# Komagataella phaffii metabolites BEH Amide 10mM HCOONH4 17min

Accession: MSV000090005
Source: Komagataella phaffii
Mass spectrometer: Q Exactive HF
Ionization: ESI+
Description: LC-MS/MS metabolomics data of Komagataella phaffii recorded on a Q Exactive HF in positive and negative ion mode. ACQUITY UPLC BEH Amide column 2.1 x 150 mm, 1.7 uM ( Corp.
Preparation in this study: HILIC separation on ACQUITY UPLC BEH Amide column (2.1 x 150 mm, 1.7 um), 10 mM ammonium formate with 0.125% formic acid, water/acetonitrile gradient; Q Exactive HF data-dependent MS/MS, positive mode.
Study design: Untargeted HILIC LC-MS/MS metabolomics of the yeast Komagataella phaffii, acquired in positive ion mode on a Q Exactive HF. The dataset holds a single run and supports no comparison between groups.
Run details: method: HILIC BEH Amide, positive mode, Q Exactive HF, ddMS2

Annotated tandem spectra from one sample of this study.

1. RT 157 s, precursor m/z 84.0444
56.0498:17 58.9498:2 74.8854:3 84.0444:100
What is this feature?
Ion C4H6NO+, likely [M+H]+ of C4H5NO; structure open.
Possible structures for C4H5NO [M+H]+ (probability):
allyl isocyanate, C=CCN=C=O: 6%
3-methylideneazetidin-2-one, C=C1CNC1=O: 4%
none of these: 90%
Peak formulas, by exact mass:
m/z 56.0498 C3H6N+
m/z 84.0444 C4H6NO+ precursor

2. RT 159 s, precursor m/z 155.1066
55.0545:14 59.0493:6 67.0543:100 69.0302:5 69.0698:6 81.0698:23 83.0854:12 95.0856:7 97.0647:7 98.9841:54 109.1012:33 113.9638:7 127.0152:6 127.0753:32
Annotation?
Ion C9H15O2+, likely [M+H]+ of C9H14O2; structure open.
Peak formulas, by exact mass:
m/z 55.0545 C4H7+
m/z 59.0493 C3H7O+
m/z 67.0543 C5H7+
m/z 69.0698 C5H9+
m/z 81.0698 C6H9+
m/z 83.0854 C6H11+
m/z 95.0856 C7H11+
m/z 97.0647 C6H9O+
m/z 109.1012 C8H13+
m/z 127.0753 C7H11O2+

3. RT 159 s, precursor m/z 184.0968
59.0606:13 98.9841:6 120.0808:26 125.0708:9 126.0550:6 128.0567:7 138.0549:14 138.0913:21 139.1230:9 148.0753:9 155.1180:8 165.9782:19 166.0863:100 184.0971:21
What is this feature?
Ion C9H14NO3+, likely [M+H]+ of C9H13NO3; structure open.
Peak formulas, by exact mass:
m/z 120.0808 C8H10N+
m/z 126.0550 C6H8NO2+
m/z 138.0549 C7H8NO2+
m/z 138.0913 C8H12NO+
m/z 148.0753 C9H10NO+
m/z 166.0863 C9H12NO2+
m/z 184.0971 C9H14NO3+ precursor

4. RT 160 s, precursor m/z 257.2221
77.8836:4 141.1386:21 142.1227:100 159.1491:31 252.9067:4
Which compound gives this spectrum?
Ion C14H29N2O2+, likely [M+H]+ of C14H28N2O2; structure open.
Possible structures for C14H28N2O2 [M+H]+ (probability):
N-[2-(hexanoylamino)ethyl]hexanamide, CCCCCC(=O)NCCNC(=O)CCCCC: 20%
2-ethyl-N-[2-(2-ethylbutanoylamino)ethyl]butanamide, CCC(CC)C(=O)NCCNC(=O)C(CC)CC: 6%
none of these: 74%
Peak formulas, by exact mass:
m/z 141.1386 C8H17N2+
m/z 142.1227 C8H16NO+
m/z 159.1491 C8H19N2O+

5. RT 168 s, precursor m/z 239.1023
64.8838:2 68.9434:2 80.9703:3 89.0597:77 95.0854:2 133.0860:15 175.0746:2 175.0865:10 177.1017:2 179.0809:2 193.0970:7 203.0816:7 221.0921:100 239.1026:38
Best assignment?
Ion C11H15N2O4+, likely [M+H]+ of C11H14N2O4; structure open.
Possible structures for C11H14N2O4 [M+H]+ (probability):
O=C(O)CCCc1cnc(CCC(=O)O)cn1 (in silico): 15%
3-[5-(2-carboxyethyl)-6-methylpyrazin-2-yl]propanoic acid, Cc1nc(CCC(=O)O)cnc1CCC(=O)O: 4%
none of these: 81%
Peak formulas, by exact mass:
m/z 89.0597 C4H9O2+
m/z 175.0865 C10H11N2O+
m/z 193.0970 C10H13N2O2+
m/z 203.0816 C11H11N2O2+
m/z 221.0921 C11H13N2O3+
m/z 239.1026 C11H15N2O4+ precursor

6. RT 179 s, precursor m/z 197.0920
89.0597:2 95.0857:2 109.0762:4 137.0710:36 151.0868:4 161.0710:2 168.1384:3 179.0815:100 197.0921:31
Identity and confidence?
Ion C9H13N2O3+, likely [M+H]+ of C9H12N2O3; structure open.
Peak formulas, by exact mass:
m/z 137.0710 C7H9N2O+
m/z 151.0868 C8H11N2O+
m/z 179.0815 C9H11N2O2+
m/z 197.0921 C9H13N2O3+ precursor

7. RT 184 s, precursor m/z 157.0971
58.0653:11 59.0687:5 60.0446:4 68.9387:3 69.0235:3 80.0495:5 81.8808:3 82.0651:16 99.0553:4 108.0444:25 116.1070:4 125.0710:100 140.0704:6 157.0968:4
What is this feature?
Ion C7H13N2O2+, likely [M+H]+ of C7H12N2O2; structure open.
Peak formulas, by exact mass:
m/z 58.0653 C3H8N+
m/z 80.0495 C5H6N+
m/z 82.0651 C5H8N+
m/z 99.0553 C4H7N2O+
m/z 108.0444 C6H6NO+
m/z 125.0710 C6H9N2O+
m/z 140.0704 C7H10NO2+
m/z 157.0968 C7H13N2O2+ precursor

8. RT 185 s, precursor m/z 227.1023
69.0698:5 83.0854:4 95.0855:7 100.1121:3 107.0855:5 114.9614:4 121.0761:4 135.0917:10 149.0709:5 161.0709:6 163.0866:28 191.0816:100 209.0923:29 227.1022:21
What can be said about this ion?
Ion C10H15N2O4+, likely [M+H]+ of C10H14N2O4; structure open.
Peak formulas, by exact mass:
m/z 69.0698 C5H9+
m/z 95.0855 C7H11+
m/z 107.0855 C8H11+
m/z 135.0917 C8H11N2+
m/z 149.0709 C8H9N2O+
m/z 161.0709 C9H9N2O+
m/z 163.0866 C9H11N2O+
m/z 191.0816 C10H11N2O2+
m/z 209.0923 C10H13N2O3+
m/z 227.1022 C10H15N2O4+ precursor

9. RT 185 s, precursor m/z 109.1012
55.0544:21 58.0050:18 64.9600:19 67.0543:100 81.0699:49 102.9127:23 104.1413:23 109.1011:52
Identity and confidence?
The ion is C8H13+.
Peak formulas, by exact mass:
m/z 55.0544 C4H7+
m/z 67.0543 C5H7+
m/z 81.0699 C6H9+
m/z 109.1011 C8H13+ precursor

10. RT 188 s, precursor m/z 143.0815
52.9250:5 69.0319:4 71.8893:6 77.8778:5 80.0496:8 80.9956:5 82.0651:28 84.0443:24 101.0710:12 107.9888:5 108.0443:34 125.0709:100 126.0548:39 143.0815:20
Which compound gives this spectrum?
Ion C6H11N2O2+, likely [M+H]+ of C6H10N2O2; structure open.
Peak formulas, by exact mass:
m/z 80.0496 C5H6N+
m/z 82.0651 C5H8N+
m/z 84.0443 C4H6NO+
m/z 101.0710 C4H9N2O+
m/z 108.0443 C6H6NO+
m/z 125.0709 C6H9N2O+
m/z 126.0548 C6H8NO2+
m/z 143.0815 C6H11N2O2+ precursor

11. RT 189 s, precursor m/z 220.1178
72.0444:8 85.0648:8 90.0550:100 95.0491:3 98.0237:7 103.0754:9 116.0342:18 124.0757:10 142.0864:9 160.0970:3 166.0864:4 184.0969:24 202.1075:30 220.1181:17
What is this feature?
[M+H]+, C9H17NO5, CC(C)(CO)C(O)C(=O)NCCC(=O)O, pantothenic acid [level 2].
Peak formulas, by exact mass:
m/z 72.0444 C3H6NO+
m/z 85.0648 C5H9O+
m/z 90.0550 C3H8NO2+
m/z 95.0491 C6H7O+
m/z 98.0237 C4H4NO2+
m/z 103.0754 C5H11O2+ (piece *C(O)C(C)(C)CO)
m/z 116.0342 C4H6NO3+ (piece *C(=O)NCCC(=O)O)
m/z 124.0757 C7H10NO+
m/z 142.0864 C7H12NO2+
m/z 160.0970 C7H14NO3+ (piece *CNC(=O)C(O)C(C)(C)CO)
m/z 166.0864 C9H12NO2+
m/z 184.0969 C9H14NO3+
m/z 202.1075 C9H16NO4+
m/z 220.1181 C9H18NO5+ precursor

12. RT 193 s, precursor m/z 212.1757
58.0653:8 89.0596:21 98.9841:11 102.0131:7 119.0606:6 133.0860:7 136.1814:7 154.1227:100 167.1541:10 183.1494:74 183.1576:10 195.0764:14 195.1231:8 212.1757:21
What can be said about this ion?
The ion is C11H22N3O+. Another ion of the same compound would help confirm this.
Peak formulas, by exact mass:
m/z 58.0653 C3H8N+
m/z 154.1227 C9H16NO+
m/z 167.1541 C10H19N2+
m/z 183.1494 C10H19N2O+
m/z 212.1757 C11H22N3O+ precursor

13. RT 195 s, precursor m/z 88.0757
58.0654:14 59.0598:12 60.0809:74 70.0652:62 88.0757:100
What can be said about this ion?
Ion C4H10NO+, likely [M+H]+ of C4H9NO; structure open.
Possible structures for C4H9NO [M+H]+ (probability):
Morpholine, C1COCCN1: 36%
3-aminobut-3-en-2-ol, C=C(N)C(C)O: 14%
1-ethylaziridin-2-ol, CCN1CC1O: 13%
2-(1-Aziridinyl)ethanol, OCCN1CC1: 3%
none of these: 34%
Peak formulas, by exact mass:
m/z 58.0654 C3H8N+
m/z 60.0809 C3H10N+
m/z 70.0652 C4H8N+
m/z 88.0757 C4H10NO+ precursor

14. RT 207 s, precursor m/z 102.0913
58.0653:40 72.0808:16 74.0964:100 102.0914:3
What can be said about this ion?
The ion is C5H12NO+.
Peak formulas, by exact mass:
m/z 58.0653 C3H8N+
m/z 72.0808 C4H10N+
m/z 74.0964 C4H12N+
m/z 102.0914 C5H12NO+ precursor

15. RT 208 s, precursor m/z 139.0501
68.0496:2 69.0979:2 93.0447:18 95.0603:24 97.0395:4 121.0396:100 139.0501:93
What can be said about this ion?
C6H6N2O2, seen as [M+H]+. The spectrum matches Urocanic acid, O=C(O)C=Cc1cnc[nH]1 (MSI level 2).
Peak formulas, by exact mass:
m/z 68.0496 C4H6N+
m/z 93.0447 C5H5N2+
m/z 95.0603 C5H7N2+
m/z 97.0395 C4H5N2O+
m/z 121.0396 C6H5N2O+
m/z 139.0501 C6H7N2O2+ precursor

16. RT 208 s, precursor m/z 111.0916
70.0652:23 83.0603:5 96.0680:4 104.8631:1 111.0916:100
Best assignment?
The ion is C6H11N2+.
Peak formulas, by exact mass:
m/z 70.0652 C4H8N+
m/z 83.0603 C4H7N2+
m/z 111.0916 C6H11N2+ precursor

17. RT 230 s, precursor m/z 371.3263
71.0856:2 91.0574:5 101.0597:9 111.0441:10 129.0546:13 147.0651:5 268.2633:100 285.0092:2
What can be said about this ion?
The ion is C21H43N2O3+.
Peak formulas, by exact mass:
m/z 101.0597 C5H9O2+
m/z 111.0441 C6H7O2+
m/z 129.0546 C6H9O3+
m/z 268.2633 C17H34NO+

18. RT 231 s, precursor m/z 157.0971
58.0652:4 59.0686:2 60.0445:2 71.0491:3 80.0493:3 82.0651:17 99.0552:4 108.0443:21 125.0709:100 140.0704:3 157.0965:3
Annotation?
Ion C7H13N2O2+, likely [M+H]+ of C7H12N2O2; structure open.
Peak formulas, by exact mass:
m/z 82.0651 C5H8N+
m/z 99.0552 C4H7N2O+
m/z 108.0443 C6H6NO+
m/z 125.0709 C6H9N2O+
m/z 157.0965 C7H13N2O2+ precursor

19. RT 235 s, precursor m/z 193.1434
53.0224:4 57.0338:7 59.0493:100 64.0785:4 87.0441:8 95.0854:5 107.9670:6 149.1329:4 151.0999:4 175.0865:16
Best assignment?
Ion C9H21O4+, likely [M+H]+ of C9H20O4; structure open. Likely class: Organooxygen compounds.
Possible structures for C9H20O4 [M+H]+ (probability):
2-[2-(2-hydroxypropoxy)propoxy]propan-1-ol, CC(O)COC(C)COC(C)CO: 10%
3-[3-(3-hydroxypropoxy)propoxy]propan-1-ol, OCCCOCCCOCCCO: 10%
1-[2-(2-hydroxypropoxy)propoxy]propan-2-ol, CC(O)COCC(C)OCC(C)O: 5%
none of these: 75%
Peak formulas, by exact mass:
m/z 57.0338 C3H5O+
m/z 59.0493 C3H7O+
m/z 87.0441 C4H7O2+
m/z 95.0854 C7H11+

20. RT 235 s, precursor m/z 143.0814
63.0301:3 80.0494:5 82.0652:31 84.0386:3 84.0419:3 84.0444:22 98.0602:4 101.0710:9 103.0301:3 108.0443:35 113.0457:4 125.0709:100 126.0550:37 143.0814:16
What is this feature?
Ion C6H11N2O2+, likely [M+H]+ of C6H10N2O2; structure open.
Peak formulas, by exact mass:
m/z 80.0494 C5H6N+
m/z 82.0652 C5H8N+
m/z 84.0444 C4H6NO+
m/z 98.0602 C5H8NO+
m/z 101.0710 C4H9N2O+
m/z 108.0443 C6H6NO+
m/z 125.0709 C6H9N2O+
m/z 126.0550 C6H8NO2+
m/z 143.0814 C6H11N2O2+ precursor

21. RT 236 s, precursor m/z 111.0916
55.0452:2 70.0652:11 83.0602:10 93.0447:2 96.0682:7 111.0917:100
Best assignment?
The ion is C6H11N2+.
Peak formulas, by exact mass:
m/z 70.0652 C4H8N+
m/z 83.0602 C4H7N2+
m/z 111.0917 C6H11N2+ precursor

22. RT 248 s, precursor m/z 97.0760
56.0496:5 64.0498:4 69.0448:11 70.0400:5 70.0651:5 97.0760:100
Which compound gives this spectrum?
The ion is C5H9N2+.
Peak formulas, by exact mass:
m/z 56.0496 C3H6N+
m/z 69.0448 C3H5N2+
m/z 70.0651 C4H8N+
m/z 97.0760 C5H9N2+ precursor

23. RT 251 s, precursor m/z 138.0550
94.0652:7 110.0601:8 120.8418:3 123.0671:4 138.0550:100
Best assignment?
The ion is C7H8NO2+.
Peak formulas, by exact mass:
m/z 94.0652 C6H8N+
m/z 110.0601 C6H8NO+
m/z 138.0550 C7H8NO2+ precursor

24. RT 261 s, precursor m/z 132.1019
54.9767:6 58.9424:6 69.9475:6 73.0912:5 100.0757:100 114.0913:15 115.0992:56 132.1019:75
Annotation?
Ion C6H14NO2+, likely [M+H]+ of C6H13NO2; structure open.
Possible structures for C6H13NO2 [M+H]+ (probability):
4-ethyl-4-oxidomorpholin-4-ium, CC[N+]1([O-])CCOCC1: 19%
1-nitrohexane, CCCCCC[N+](=O)[O-]: 4%
none of these: 77%
Peak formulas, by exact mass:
m/z 100.0757 C5H10NO+
m/z 114.0913 C6H12NO+
m/z 132.1019 C6H14NO2+ precursor

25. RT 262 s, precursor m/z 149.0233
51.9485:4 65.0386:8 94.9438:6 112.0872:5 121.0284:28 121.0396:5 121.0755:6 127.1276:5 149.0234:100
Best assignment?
The ion is C8H5O3+.
Peak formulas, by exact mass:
m/z 65.0386 C5H5+
m/z 121.0284 C7H5O2+
m/z 149.0234 C8H5O3+ precursor

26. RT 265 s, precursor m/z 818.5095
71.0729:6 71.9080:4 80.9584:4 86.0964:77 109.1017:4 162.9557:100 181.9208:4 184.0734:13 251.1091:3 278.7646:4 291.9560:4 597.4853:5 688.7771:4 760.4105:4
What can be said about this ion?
No confident match or formula.

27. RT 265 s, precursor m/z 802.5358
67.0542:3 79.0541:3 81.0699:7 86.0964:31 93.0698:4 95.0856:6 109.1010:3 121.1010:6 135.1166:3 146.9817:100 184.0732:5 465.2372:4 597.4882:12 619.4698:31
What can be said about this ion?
[M+Na]+ of PC 36:5, C44H78NO8P.
Peak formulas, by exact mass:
m/z 81.0699 C6H9+
m/z 86.0964 C5H12N+
m/z 95.0856 C7H11+
m/z 121.1010 C9H13+
m/z 146.9817 C2H5NaO4P+
m/z 597.4882 C39H65O4+

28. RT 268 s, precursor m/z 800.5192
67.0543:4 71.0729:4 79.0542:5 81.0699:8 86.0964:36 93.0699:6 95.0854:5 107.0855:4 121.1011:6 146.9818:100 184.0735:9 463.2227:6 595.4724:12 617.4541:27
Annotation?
Ion C44H76NNaO8P+, likely [M+Na]+ of C44H76NO8P; structure open. Likely class: Glycerophospholipids.
Peak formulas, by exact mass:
m/z 79.0542 C6H7+
m/z 81.0699 C6H9+
m/z 86.0964 C5H12N+
m/z 93.0699 C7H9+
m/z 95.0854 C7H11+
m/z 107.0855 C8H11+
m/z 121.1011 C9H13+
m/z 146.9818 C2H5NaO4P+
m/z 463.2227 C23H37NaO6P+
m/z 595.4724 C39H63O4+

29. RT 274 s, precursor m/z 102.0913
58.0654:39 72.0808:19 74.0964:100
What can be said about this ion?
The ion is C5H12NO+.
Peak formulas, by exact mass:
m/z 58.0654 C3H8N+
m/z 72.0808 C4H10N+
m/z 74.0964 C4H12N+

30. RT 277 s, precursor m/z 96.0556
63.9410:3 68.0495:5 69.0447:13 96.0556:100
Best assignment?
Ion C4H6N3+, likely [M+H]+ of C4H5N3; structure open.
Possible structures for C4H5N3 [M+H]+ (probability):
pyrazin-2-amine, Nc1cnccn1: 30%
pyrimidin-4-amine, Nc1ccncn1: 17%
2-aminopyrimidine, Nc1ncccn1: 16%
none of these: 37%
Peak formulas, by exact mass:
m/z 69.0447 C3H5N2+
m/z 96.0556 C4H6N3+ precursor

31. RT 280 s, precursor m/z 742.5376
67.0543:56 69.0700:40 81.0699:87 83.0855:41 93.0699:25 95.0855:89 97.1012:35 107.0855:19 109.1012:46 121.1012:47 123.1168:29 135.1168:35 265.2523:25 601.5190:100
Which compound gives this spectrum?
The ion is C41H77NO8P+.
Peak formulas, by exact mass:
m/z 67.0543 C5H7+
m/z 69.0700 C5H9+
m/z 81.0699 C6H9+
m/z 83.0855 C6H11+
m/z 93.0699 C7H9+
m/z 95.0855 C7H11+
m/z 97.1012 C7H13+
m/z 107.0855 C8H11+
m/z 109.1012 C8H13+
m/z 121.1012 C9H13+
m/z 123.1168 C9H15+
m/z 135.1168 C10H15+
m/z 265.2523 C18H33O+
m/z 601.5190 C39H69O4+

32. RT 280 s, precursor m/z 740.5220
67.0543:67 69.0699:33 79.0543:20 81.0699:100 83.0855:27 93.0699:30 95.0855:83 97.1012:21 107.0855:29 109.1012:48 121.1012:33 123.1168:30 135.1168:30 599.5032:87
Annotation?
The ion is C41H75NO8P+.
Peak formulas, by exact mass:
m/z 67.0543 C5H7+
m/z 69.0699 C5H9+
m/z 79.0543 C6H7+
m/z 81.0699 C6H9+
m/z 83.0855 C6H11+
m/z 93.0699 C7H9+
m/z 95.0855 C7H11+
m/z 97.1012 C7H13+
m/z 107.0855 C8H11+
m/z 109.1012 C8H13+
m/z 121.1012 C9H13+
m/z 123.1168 C9H15+
m/z 135.1168 C10H15+
m/z 599.5032 C39H67O4+

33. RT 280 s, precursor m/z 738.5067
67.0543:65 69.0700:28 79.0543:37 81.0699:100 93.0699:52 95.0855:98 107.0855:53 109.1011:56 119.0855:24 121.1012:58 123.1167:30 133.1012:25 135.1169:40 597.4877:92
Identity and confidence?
The ion is C41H73NO8P+.
Peak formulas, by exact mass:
m/z 67.0543 C5H7+
m/z 69.0700 C5H9+
m/z 79.0543 C6H7+
m/z 81.0699 C6H9+
m/z 93.0699 C7H9+
m/z 95.0855 C7H11+
m/z 107.0855 C8H11+
m/z 109.1011 C8H13+
m/z 119.0855 C9H11+
m/z 121.1012 C9H13+
m/z 123.1167 C9H15+
m/z 133.1012 C10H13+
m/z 135.1169 C10H15+
m/z 597.4877 C39H65O4+
